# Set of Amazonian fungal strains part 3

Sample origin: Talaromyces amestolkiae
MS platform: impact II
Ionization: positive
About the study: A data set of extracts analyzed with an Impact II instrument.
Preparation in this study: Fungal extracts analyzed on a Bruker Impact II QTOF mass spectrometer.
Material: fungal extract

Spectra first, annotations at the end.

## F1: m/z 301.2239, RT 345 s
70.065 (52, C4H8N+), 71.049 (6, C4H7O+), 91.053 (7, C7H7+), 112.087 (12, C5H10N3+ (C9H19NO3 lost)), 115.087 (7, C5H11N2O+ (C9H18N2O2 lost)), 116.071 (17, C5H10NO2+ (C9H19N3O lost)), 143.094 (6), 158.093 (29, C6H12N3O2+ (C8H17NO lost)), 160.076 (12, C10H10NO+ (C4H19N3O2 lost)), 175.119 (28, C6H15N4O2+ (C8H14O lost)), 241.097 (6), 242.176 (20, C13H24NO3+ (CH5N3 lost)), 284.197 (19, C14H26N3O3+ (NH3 lost)), 301.224 (100, C14H29N4O3+ (precursor))
## F2: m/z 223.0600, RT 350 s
68.997 (20, C3HO2+ (C8H10O3 lost)), 72.081 (11), 77.039 (13, C6H5+ (C5H6O5 lost)), 91.055 (54, C7H7+ (C4H4O5 lost)), 103.054 (13, C8H7+ (C3H4O5 lost)), 114.102 (26), 119.050 (17, C8H7O+ (C3H4O4 lost)), 130.051 (17), 149.060 (22, C9H9O2+ (C2H2O3 lost)), 175.039 (31, C10H7O3+ (CH4O2 lost)), 177.055 (39, C10H9O3+ (CH2O2 lost)), 180.088 (16), 193.049 (26, C10H9O4+ (CH2O lost)), 223.061 (100, C11H11O5+ (precursor))
## F3: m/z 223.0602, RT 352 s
65.038 (15, C5H5+ (C6H6O5 lost)), 68.997 (12, C3HO2+ (C8H10O3 lost)), 77.039 (11, C6H5+ (C5H6O5 lost)), 91.054 (42, C7H7+ (C4H4O5 lost)), 103.055 (11, C8H7+ (C3H4O5 lost)), 114.102 (6), 119.049 (9, C8H7O+ (C3H4O4 lost)), 149.024 (11, C8H5O3+ (C3H6O2 lost)), 149.060 (10, C9H9O2+ (C2H2O3 lost)), 175.039 (31, C10H7O3+ (CH4O2 lost)), 177.056 (30), 180.090 (7), 193.049 (14, C10H9O4+ (CH2O lost)), 223.060 (100, C11H11O5+ (precursor))
## F4: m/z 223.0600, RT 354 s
77.039 (8, C6H5+ (C5H6O5 lost)), 79.054 (8, C6H7+ (C5H4O5 lost)), 91.054 (27, C7H7+ (C4H4O5 lost)), 103.055 (6, C8H7+ (C3H4O5 lost)), 119.049 (9, C8H7O+ (C3H4O4 lost)), 121.067 (6), 130.049 (6), 131.050 (6), 149.061 (15, C9H9O2+ (C2H2O3 lost)), 175.039 (28, C10H7O3+ (CH4O2 lost)), 177.056 (22, C10H9O3+ (CH2O2 lost)), 193.051 (15), 205.049 (8, C11H9O4+ (H2O lost)), 223.061 (100, C11H11O5+ (precursor))
## F5: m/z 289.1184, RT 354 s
91.054 (40, C7H7+ (C8H10N2O4 lost)), 103.056 (15), 105.070 (16, C8H9+ (C7H8N2O4 lost)), 115.055 (24, C9H7+ (C6H10N2O4 lost)), 117.058 (65, C8H7N+•), 130.066 (63, C9H8N+ (C6H9NO4 lost)), 132.081 (100, C9H10N+ (C6H7NO4 lost)), 154.065 (14, C11H8N+ (C4H9NO4 lost)), 158.060 (38, C10H8NO+ (C5H9NO3 lost)), 160.076 (17, C10H10NO+ (C5H7NO3 lost)), 227.082 (28, C13H11N2O2+ (C2H6O2 lost)), 261.123 (37, C14H17N2O3+ (CO lost)), 272.093 (18, C15H14NO4+ (NH3 lost)), 289.118 (19, C15H17N2O4+ (precursor))
## F6: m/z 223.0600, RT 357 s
68.997 (10, C3HO2+ (C8H10O3 lost)), 77.039 (12, C6H5+ (C5H6O5 lost)), 79.054 (5, C6H7+ (C5H4O5 lost)), 81.033 (6, C5H5O+ (C6H6O4 lost)), 91.054 (15, C7H7+ (C4H4O5 lost)), 93.069 (4, C7H9+ (C4H2O5 lost)), 103.054 (9, C8H7+ (C3H4O5 lost)), 107.048 (5), 121.066 (4), 137.023 (4, C7H5O3+ (C4H6O2 lost)), 149.060 (16, C9H9O2+ (C2H2O3 lost)), 175.040 (4, C10H7O3+ (CH4O2 lost)), 177.055 (18, C10H9O3+ (CH2O2 lost)), 223.060 (100, C11H11O5+ (precursor))
## F7: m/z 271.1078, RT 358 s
91.054 (19, C7H7+ (C8H8N2O3 lost)), 107.050 (46, C7H7O+ (C8H8N2O2 lost)), 116.060 (16), 118.064 (14, C8H8N+ (C7H7NO3 lost)), 132.087 (14), 133.053 (18, C8H7NO+•), 137.072 (100, C7H9N2O+ (C8H6O2 lost)), 146.060 (15, C9H8NO+ (C6H7NO2 lost)), 155.059 (21, C7H9NO3+•), 160.075 (15), 188.072 (16), 243.112 (82, C14H15N2O2+ (CO lost)), 253.099 (17), 271.107 (94, C15H15N2O3+ (precursor))
## F8: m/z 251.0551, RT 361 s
77.039 (6, C6H5+ (C6H6O6 lost)), 79.055 (5, C6H7+ (C6H4O6 lost)), 105.034 (39, C7H5O+ (C5H6O5 lost)), 121.029 (47, C7H5O2+ (C5H6O4 lost)), 122.032 (7), 135.044 (84, C8H7O2+ (C4H4O4 lost)), 136.048 (11), 191.034 (100, C10H7O4+ (C2H4O2 lost)), 192.039 (6), 251.056 (39, C12H11O6+ (precursor))
## F9: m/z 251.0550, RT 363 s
77.040 (4), 105.034 (39, C7H5O+ (C5H6O5 lost)), 106.037 (5), 121.029 (83, C7H5O2+ (C5H6O4 lost)), 122.033 (7), 135.044 (83, C8H7O2+ (C4H4O4 lost)), 136.048 (11), 177.018 (8, C9H5O4+ (C3H6O2 lost)), 191.034 (100, C10H7O4+ (C2H4O2 lost)), 192.037 (8), 251.055 (53, C12H11O6+ (precursor))
## F10: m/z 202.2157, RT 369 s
69.070 (5, C5H9+ (C7H19NO lost)), 71.086 (67, C5H11+ (C7H17NO lost)), 72.089 (4), 76.076 (90, C3H10NO+ (C9H18 lost)), 79.055 (5), 85.101 (66, C6H13+ (C6H15NO lost)), 86.105 (5), 91.054 (8), 116.061 (4), 144.080 (7), 202.216 (100, C12H28NO+ (precursor))
## F11: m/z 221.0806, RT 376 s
77.039 (7, C6H5+ (C6H8O4 lost)), 79.054 (7, C6H7+ (C6H6O4 lost)), 89.039 (7, C7H5+ (C5H8O4 lost)), 91.054 (9, C7H7+ (C5H6O4 lost)), 107.049 (15, C7H7O+ (C5H6O3 lost)), 115.054 (6, C9H7+ (C3H6O4 lost)), 118.042 (5, C8H6O+•), 135.044 (23, C8H7O2+ (C4H6O2 lost)), 148.052 (4, C9H8O2+•), 163.040 (23, C9H7O3+ (C3H6O lost)), 164.045 (6), 191.070 (12, C11H11O3+ (CH2O lost)), 206.058 (30, C11H10O4+•), 221.081 (100, C12H13O4+ (precursor))
## F12: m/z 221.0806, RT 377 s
77.039 (9, C6H5+ (C6H8O4 lost)), 79.054 (7, C6H7+ (C6H6O4 lost)), 89.039 (7, C7H5+ (C5H8O4 lost)), 91.054 (10, C7H7+ (C5H6O4 lost)), 107.049 (12, C7H7O+ (C5H6O3 lost)), 115.055 (7, C9H7+ (C3H6O4 lost)), 118.041 (5, C8H6O+•), 133.029 (5, C8H5O2+ (C4H8O2 lost)), 135.044 (28, C8H7O2+ (C4H6O2 lost)), 148.053 (6, C9H8O2+•), 163.039 (17, C9H7O3+ (C3H6O lost)), 191.070 (24, C11H11O3+ (CH2O lost)), 206.057 (32, C11H10O4+•), 221.081 (100, C12H13O4+ (precursor))

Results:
F1 (301.2239): Ion C14H29N4O3+, likely [M+H]+ of C14H28N4O3; structure open. Class: Carboxylic acids and derivatives.
Chance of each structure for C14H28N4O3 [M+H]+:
5-(diaminomethylideneamino)-2-(octanoylamino)pentanoic acid, CCCCCCCC(=O)NC(CCCNC(=N)N)C(=O)O (in silico) (7%)
CCCCCCCC(=O)OC(=O)C(N)CCCN=C(N)N (4%)
something else (89%)
F2 (223.0600): Ion formula C11H11O5+; adduct and structure open.
F3 (223.0602): Ion C11H11O5+, likely [M+H]+ of C11H10O5; structure open.
F4 (223.0600): Ion C11H11O5+, likely [M+H]+ of C11H10O5; structure open.
F5 (289.1184): Ion formula probably C15H17N2O4+.
Chance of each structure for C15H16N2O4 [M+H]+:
CN1C(=O)C2(O)C(O)CCN2C(=O)C1=Cc1ccccc1 (21%)
something else (79%)
F6 (223.0600): Ion C11H11O5+, likely [M+H]+ of C11H10O5; structure open.
F7 (271.1078): Ion formula C15H15N2O3+; adduct and structure open.
F8 (251.0551): Ion C12H11O6+, likely [M+H]+ of C12H10O6; structure open.
F9 (251.0550): Ion C12H11O6+, likely [M+H]+ of C12H10O6; structure open.
F10 (202.2157): Ion C12H28NO+, likely [M+H]+ of C12H27NO; structure open.
F11 (221.0806): Ion C12H13O4+, likely [M+H]+ of C12H12O4; structure open.
F12 (221.0806): Ion formula C12H13O4+; adduct and structure open.
